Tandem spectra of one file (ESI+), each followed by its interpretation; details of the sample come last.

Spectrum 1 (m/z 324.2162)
above 50% of base peak: [149.0232 [C8H5O3+]]
10-50%: [57.0706 [C4H9+] 204.0316]
below 10%: [150.0265 167.0336 86.0968 97.0286]
Best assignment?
C18H30NO4+; most likely C18H26O4 as [M+NH4]+. No structure assigned. Likely class: Benzene and substituted derivatives. It comes off at 158 s. Collision energy 30.

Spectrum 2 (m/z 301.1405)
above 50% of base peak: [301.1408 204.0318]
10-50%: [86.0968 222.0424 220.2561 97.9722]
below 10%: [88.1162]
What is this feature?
Unassigned. It comes off at 159 s. Collision energy 30.

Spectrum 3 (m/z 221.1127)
above 50% of base peak: [104.1072 [C5H14NO+] 203.1025 [C8H15N2O4+ (loss of H2O)]]
10-50%: [162.0759 [C6H12NO4+ (loss of C2H5NO)]]
below 10%: [178.1224 144.0654 [C6H10NO3+ (loss of C2H7NO2)] 119.0490 58.0659 [C3H8N+] 72.0448 [C3H6NO+] 132.0654 [C5H10NO3+ (loss of C3H7NO2)] 102.0552 [C4H8NO2+]]
Which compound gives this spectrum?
C8H17N2O5+; most likely C8H16N2O5 as [M+H]+. No structure assigned. It comes off at 160 s. Collision energy 30.
Structure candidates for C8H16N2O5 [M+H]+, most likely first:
5-amino-2-(2,3-dihydroxypropylamino)-5-oxopentanoic acid, NC(=O)CCC(NCC(O)CO)C(=O)O, p=8%
CC(NC(CCC(N)=O)C(=O)O)C(O)O, p=6%
something else, p=86%

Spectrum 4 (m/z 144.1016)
above 50% of base peak: [99.0443 [C5H7O2+ (loss of C2H7N)] 98.0603 [C5H8NO+ (loss of C2H6O)]]
10-50%: [144.1017 [precursor] 71.0497 [C4H7O+ (loss of C3H7NO)] 127.0389 84.9601]
below 10%: [98.0967 [C6H12N+ (loss of CH2O2)] 81.0340 [C5H5O+ (loss of C2H9NO)] 70.0657 [C4H8N+ (loss of C3H6O2)] 85.0288 [C4H5O2+ (loss of C3H9N)]]
Which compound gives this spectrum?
The ion is C7H14NO2+. It comes off at 161 s. Collision energy 30.

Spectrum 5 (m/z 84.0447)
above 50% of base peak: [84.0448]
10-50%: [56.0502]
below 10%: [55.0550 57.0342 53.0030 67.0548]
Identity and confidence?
Not annotated. It comes off at 162 s. Collision energy 30.

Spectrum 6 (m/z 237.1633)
above 50% of base peak: [131.0854 [C10H11+]]
10-50%: [237.1640 [precursor]]
below 10%: [222.1396 192.9806 132.0888 107.0856 [C8H11+] 91.0543 [C7H7+] 190.9513 120.1020 213.9223]
Annotation?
The ion is C18H21+. It comes off at 162 s. Collision energy 30.

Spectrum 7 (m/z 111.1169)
above 50% of base peak: [69.0705 [C5H9+ (loss of C3H6)]]
10-50%: [55.0550 [C4H7+ (loss of C4H8)] 68.0501 83.0608]
below 10%: [83.0496 97.0098 70.0657 87.0043 94.0290 88.0046]
Best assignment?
The ion is C8H15+. It comes off at 164 s. Collision energy 30.

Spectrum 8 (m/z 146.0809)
above 50% of base peak: [99.0443 [C5H7O2+ (loss of CH5NO)]]
10-50%: [71.0497 [C4H7O+ (loss of C2H5NO2)] 127.0389 118.0652 84.0812 [C5H10N+ (loss of CH2O3)] 128.9506 100.0759 [C5H10NO+ (loss of CH2O2)] 146.0814 [precursor] 130.0862 100.0476]
Identity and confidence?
The ion is C6H12NO3+. It comes off at 166 s. Collision energy 30.

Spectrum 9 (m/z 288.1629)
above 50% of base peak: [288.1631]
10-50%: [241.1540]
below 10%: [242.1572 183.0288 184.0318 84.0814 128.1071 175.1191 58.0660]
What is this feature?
Unknown. It comes off at 171 s. Collision energy 30.

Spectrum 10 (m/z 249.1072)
above 50% of base peak: [231.0973 [C9H15N2O5+ (loss of H2O)]]
10-50%: [72.0449 [C3H6NO+] 190.0705 [C7H12NO5+ (loss of C2H5NO)]]
below 10%: [186.0756 [C8H12NO4+ (loss of CH5NO2)] 160.0608 [C6H10NO4+ (loss of C3H7NO2)] 98.0603 [C5H8NO+] 232.0808 140.0705 [C7H10NO2+] 172.0606 [C7H10NO4+ (loss of C2H7NO2)] 144.0652 [C6H10NO3+]]
What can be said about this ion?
C9H17N2O6+; most likely C9H16N2O6 as [M+H]+. No structure assigned. It comes off at 172 s. Collision energy 30.

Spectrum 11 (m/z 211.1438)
above 50% of base peak: [211.1440 [precursor]]
10-50%: [86.0969 [C5H12N+] 70.0656 [C4H8N+] 183.1490 [C10H19N2O+ (loss of CO)] 113.9637 131.9740 205.9268]
below 10%: [98.0604 [C5H8NO+] 193.9298 95.0858 [C7H11+]]
What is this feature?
The ion is C11H19N2O2+. Likely class: Carboxylic acids and derivatives. It comes off at 175 s. Collision energy 30.

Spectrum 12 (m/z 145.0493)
above 50% of base peak: [99.0443 [C5H7O2+ (loss of CH2O2)]]
10-50%: [98.0603 127.0390 [C6H7O3+ (loss of H2O)] 71.0497 [C4H7O+ (loss of C2H2O3)] 145.0495 [precursor]]
below 10%: [81.0339 [C5H5O+ (loss of CH2O2 + H2O)] 85.0288 [C4H5O2+ (loss of C2H4O2)] 118.0651 100.0760 84.9601]
Annotation?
The ion is C6H9O4+. It comes off at 176 s. Collision energy 30.

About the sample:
Species: Mus musculus
Mass spectrometer: Thermo Q Exactive Orbitrap
Method: positive mode
Material: kidney
Time: day 21 after surgery
Treatment: sham surgery
Strain: C57BL/6
Sample metadata: chromatography: Reversed phase; ACQUITY UPLC® HSS T3 column
Data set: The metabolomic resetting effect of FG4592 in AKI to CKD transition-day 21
